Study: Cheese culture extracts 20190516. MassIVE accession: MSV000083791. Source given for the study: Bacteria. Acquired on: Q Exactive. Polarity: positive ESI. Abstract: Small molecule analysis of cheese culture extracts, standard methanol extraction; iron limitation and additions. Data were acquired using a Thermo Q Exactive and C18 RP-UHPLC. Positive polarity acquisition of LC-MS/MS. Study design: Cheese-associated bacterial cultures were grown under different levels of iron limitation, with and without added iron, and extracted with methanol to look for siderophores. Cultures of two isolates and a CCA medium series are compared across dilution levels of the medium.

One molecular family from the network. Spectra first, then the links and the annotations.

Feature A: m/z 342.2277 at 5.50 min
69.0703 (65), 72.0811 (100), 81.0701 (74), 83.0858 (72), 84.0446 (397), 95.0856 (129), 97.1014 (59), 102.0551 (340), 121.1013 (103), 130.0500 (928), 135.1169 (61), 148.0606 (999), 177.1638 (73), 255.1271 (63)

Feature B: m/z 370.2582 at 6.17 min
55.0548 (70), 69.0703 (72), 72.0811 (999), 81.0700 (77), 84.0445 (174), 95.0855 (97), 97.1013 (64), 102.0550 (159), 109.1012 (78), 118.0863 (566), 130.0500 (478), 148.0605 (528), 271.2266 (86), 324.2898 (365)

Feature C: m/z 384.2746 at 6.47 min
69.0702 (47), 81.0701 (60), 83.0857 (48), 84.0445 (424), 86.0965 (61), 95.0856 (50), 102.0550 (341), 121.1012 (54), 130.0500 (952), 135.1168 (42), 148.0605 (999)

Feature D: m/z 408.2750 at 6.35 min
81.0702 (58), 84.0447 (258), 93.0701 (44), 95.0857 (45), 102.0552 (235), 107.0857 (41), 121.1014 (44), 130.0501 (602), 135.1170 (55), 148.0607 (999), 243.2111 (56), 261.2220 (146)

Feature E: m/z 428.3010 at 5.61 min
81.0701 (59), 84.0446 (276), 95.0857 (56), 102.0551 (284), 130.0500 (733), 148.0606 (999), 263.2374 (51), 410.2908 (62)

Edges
E vs C: delta m/z 44.0263, +C2H4O
D vs C: delta m/z 24.0004, +C2
C vs A: delta m/z 42.0469, +C3H6
C vs B: delta m/z 14.0164, +CH2

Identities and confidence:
C: Lipid FA 16:1 amide of glutamic acid (C21H37NO5, [M+H]+), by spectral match.
E: C23H42NO6+; most likely C23H41NO6 as [M+H]+. No structure assigned. Likely class: Carboxylic acids and derivatives. Estimated probability 0.95.
D: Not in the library, but it fragments like FA 18:3 amide of threonine offset by +27.9949 = +CO. (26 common, 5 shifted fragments) That gives C23H37NO5 ([M+H]+).
A: Composition C18H32NO5+; not identified further. Likely class: Carboxylic acids and derivatives.
B: Lipid FA 15:1 amide of glutamic acid (C20H35NO5, [M+H]+), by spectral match.
